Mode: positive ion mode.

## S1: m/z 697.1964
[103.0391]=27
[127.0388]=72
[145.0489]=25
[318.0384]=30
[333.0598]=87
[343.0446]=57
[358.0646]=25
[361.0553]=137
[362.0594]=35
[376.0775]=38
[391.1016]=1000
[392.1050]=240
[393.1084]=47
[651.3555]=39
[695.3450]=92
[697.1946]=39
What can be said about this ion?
Fragments: 391.1016 C19H19O9+, 361.0553 C17H13O9+, 333.0598 C16H13O8+, 127.0388 C6H7O3+. C31H37O18+; most likely C31H36O18 as [M+H]+. No structure assigned. Retention time: 3.8 min.
Structure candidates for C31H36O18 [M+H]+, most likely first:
  COc1cc(-c2oc3c(OC)c(O)c(OC)c(OC)c3c(=O)c2OC2OC(COC(=O)CC(C)(O)CC(=O)O)C(O)C(O)C2O)ccc1O, p=26%
  none of these, p=74%

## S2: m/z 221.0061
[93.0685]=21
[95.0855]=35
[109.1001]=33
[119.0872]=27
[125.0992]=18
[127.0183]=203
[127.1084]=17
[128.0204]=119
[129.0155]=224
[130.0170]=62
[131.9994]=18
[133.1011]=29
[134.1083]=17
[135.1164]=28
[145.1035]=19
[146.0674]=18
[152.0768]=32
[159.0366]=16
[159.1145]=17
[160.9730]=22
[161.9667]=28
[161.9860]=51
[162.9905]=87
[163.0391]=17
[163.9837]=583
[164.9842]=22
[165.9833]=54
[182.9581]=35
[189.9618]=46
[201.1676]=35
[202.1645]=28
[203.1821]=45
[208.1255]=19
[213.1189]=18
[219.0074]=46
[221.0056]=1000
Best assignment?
Not annotated. Retention time: 4.1 min.

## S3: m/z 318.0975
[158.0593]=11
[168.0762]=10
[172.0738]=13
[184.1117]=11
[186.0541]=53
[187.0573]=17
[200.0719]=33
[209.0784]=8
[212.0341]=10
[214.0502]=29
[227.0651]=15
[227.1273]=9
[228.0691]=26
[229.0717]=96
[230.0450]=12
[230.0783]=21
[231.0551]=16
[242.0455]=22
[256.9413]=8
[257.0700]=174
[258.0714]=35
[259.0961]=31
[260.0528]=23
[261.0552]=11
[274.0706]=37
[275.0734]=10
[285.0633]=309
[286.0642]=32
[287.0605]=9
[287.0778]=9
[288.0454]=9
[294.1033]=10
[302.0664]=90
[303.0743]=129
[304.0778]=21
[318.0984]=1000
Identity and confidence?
Assigned ions: 302.0664 C15H12NO6+, 274.0706 C14H12NO5+, 259.0961 C15H15O4+, 242.0455 C13H8NO4+, 229.0717 C10H13O6+, 214.0502 C12H8NO3+. C16H16NO6+; most likely C16H15NO6 as [M+H]+. No structure assigned. Likely class: Quinolines and derivatives. Retention time: 4.4 min.

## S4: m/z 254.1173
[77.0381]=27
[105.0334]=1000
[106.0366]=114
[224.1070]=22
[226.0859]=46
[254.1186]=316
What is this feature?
The ion is C16H16NO2+. Retention time: 4.4 min.

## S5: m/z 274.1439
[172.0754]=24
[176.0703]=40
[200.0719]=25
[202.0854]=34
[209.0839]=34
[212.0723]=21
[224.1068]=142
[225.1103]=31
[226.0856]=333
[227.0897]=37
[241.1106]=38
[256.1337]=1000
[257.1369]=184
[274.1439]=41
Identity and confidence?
Fragment formulas: 256.1337 C16H18NO2+, 226.0856 C14H12NO2+, 224.1068 C15H14NO+, 176.0703 C10H10NO2+. C16H20NO3+; most likely C16H19NO3 as [M+H]+. No structure assigned. Likely class: Quinolines and derivatives. Retention time: 4.4 min.
Structure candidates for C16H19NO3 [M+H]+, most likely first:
  COc1c(C=CC(C)(C)O)c(=O)n(C)c2ccccc12, p=45%
  none of these, p=55%

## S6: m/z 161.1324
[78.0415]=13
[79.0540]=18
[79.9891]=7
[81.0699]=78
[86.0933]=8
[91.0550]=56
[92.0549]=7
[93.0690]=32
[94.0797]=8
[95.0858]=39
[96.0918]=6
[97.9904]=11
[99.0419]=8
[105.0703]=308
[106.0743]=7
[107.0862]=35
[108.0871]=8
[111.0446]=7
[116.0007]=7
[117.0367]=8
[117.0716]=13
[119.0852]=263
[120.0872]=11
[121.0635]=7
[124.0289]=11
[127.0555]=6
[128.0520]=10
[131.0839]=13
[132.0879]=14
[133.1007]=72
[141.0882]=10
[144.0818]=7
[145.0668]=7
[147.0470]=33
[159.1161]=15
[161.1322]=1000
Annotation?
The ion is C12H17+. Retention time: 4.5 min.

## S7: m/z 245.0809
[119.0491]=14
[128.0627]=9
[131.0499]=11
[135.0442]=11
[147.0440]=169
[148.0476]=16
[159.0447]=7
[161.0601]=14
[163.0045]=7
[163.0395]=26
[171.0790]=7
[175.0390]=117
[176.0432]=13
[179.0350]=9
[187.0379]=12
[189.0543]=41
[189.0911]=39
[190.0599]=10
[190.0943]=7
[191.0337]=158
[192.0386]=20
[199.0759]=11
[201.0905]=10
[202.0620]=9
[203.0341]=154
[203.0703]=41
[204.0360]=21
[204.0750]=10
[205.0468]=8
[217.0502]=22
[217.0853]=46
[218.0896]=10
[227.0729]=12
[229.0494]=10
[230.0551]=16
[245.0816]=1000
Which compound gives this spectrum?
The ion is C14H13O4+. Likely class: Coumarins and derivatives. May be an in-source fragment. Retention time: 4.5 min.

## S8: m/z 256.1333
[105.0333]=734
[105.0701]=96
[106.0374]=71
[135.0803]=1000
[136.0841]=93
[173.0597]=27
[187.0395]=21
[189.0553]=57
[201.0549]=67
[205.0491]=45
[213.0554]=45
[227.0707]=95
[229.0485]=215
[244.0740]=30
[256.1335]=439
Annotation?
Fragment formulas: 135.0803 C9H11O+, 105.0701 C8H9+, 105.0333 C7H5O+. The ion is C16H18NO2+. Likely class: Benzene and substituted derivatives. Retention time: 4.6 min.

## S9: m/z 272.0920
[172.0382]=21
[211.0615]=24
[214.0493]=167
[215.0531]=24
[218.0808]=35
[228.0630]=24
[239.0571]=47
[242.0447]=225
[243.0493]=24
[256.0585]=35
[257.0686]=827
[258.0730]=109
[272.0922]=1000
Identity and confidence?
Main product ions: 242.0447 C13H8NO4+, 214.0493 C12H8NO3+. C15H14NO4+; most likely C15H13NO4 as [M+H]+. No structure assigned. Retention time: 4.6 min.

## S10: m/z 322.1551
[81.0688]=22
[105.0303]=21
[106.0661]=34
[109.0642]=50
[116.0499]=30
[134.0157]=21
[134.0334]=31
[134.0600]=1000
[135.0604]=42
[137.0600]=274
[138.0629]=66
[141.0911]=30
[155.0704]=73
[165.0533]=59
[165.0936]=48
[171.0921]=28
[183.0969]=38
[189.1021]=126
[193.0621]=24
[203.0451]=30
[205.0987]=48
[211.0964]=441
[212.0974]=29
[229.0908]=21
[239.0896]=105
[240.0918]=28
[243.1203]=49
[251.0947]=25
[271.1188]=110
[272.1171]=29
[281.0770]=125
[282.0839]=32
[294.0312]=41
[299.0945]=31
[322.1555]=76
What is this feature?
C19H20N3O2+; most likely C19H19N3O2 as [M+H]+. No structure assigned. Retention time: 4.7 min.

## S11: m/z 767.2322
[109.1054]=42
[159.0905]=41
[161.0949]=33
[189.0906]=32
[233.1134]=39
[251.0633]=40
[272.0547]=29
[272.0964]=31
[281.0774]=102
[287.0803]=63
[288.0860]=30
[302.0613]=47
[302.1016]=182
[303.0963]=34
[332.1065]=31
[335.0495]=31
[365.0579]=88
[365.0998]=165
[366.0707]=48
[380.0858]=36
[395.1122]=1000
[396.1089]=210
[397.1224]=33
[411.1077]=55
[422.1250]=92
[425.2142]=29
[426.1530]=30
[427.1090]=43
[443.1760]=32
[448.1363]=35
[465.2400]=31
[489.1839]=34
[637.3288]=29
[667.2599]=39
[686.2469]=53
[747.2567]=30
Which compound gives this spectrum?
The ion is C40H40NaO14+. Retention time: 4.9 min.

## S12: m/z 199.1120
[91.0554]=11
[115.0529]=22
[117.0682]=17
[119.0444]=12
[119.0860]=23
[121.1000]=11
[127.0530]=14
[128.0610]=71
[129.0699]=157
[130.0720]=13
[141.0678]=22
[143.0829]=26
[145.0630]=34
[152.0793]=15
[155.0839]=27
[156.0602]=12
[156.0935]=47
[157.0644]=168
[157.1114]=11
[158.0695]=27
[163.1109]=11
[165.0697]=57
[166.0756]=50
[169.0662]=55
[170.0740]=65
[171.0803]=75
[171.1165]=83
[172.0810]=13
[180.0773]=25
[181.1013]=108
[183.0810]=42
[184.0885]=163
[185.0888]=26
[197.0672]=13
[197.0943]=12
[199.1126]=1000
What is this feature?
Fragments: 181.1013 C14H13+, 171.1165 C13H15+, 157.0644 C11H9O+, 129.0699 C10H9+. The ion is C14H15O+. Retention time: 5.0 min.

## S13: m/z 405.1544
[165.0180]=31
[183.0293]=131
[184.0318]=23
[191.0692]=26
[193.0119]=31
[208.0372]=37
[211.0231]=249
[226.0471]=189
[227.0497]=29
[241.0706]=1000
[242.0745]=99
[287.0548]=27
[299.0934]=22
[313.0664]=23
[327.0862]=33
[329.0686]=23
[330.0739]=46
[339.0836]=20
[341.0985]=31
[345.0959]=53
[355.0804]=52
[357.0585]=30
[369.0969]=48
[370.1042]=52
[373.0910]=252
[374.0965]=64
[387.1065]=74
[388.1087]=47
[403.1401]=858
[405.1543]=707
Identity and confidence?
Peaks explained: 241.0706 C11H13O6+, 211.0231 C9H7O6+. C21H25O8+; most likely C21H24O8 as [M+H]+. No structure assigned. Retention time: 5.1 min.
Structure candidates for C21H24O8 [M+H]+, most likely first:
  Citromitin, COc1ccc(C2CC(=O)c3c(OC)c(OC)c(OC)c(OC)c3O2)cc1OC, p=44%
  COc1c(C)cc(C2CC(=O)c3c(OC)c(OC)c(OC)c(OC)c3O2)cc1O, p=8%
  none of these, p=48%

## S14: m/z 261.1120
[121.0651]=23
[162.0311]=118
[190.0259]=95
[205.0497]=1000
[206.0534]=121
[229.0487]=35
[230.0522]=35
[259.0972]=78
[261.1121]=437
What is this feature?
The ion is C15H17O4+. Likely class: Coumarins and derivatives. Retention time: 5.1 min.

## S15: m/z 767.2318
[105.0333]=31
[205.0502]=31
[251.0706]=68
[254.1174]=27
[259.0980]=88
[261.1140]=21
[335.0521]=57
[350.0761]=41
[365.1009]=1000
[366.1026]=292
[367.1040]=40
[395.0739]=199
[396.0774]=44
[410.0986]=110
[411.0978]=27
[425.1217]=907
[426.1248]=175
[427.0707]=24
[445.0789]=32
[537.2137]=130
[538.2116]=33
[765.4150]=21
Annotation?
The ion is C40H40NaO14+. Retention time: 5.3 min.
Structure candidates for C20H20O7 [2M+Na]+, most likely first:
  Tangeritin, COc1ccc(-c2cc(=O)c3c(OC)c(OC)c(OC)c(OC)c3o2)cc1, p=17%
  none of these, p=83%

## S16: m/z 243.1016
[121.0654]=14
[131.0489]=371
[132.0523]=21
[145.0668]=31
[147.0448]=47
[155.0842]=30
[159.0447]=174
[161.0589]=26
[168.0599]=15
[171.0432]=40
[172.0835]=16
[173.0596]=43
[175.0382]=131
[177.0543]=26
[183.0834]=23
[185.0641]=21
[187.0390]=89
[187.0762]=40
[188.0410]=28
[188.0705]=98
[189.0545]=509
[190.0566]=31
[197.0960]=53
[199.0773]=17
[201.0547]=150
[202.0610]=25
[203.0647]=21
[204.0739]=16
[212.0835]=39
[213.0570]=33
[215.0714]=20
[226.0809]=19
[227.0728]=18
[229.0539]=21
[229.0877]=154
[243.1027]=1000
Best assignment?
Peaks explained: 201.0547 C12H9O3+, 189.0545 C11H9O3+, 159.0447 C10H7O2+, 131.0489 C9H7O+. The ion is C15H15O3+. Retention time: 5.4 min.

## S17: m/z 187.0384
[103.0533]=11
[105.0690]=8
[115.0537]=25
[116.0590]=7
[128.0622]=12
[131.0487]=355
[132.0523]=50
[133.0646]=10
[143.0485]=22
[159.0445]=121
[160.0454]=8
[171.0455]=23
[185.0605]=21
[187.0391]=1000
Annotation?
The ion is C11H7O3+. Likely class: Coumarins and derivatives. Retention time: 5.4 min.

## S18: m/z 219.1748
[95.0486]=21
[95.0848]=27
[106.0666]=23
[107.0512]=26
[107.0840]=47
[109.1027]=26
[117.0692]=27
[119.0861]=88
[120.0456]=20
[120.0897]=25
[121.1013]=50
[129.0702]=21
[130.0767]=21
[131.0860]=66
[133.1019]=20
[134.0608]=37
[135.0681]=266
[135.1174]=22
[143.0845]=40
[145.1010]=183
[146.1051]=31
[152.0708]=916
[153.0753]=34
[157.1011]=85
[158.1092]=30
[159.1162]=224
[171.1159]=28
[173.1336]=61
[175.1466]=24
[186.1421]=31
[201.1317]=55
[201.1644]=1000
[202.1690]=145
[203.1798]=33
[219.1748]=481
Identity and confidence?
Assigned ions: 201.1644 C15H21+, 159.1162 C12H15+, 157.1011 C12H13+, 145.1010 C11H13+, 131.0860 C10H11+, 119.0861 C9H11+. The ion is C15H23O+. Retention time: 5.5 min.

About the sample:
Source: Citrus sinensis
MS platform: maXis 4G
Preparation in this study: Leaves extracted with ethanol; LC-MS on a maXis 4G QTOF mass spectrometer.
Method: maXis 4G LC-MS
Material: leaf
Extract: ethanol
Project: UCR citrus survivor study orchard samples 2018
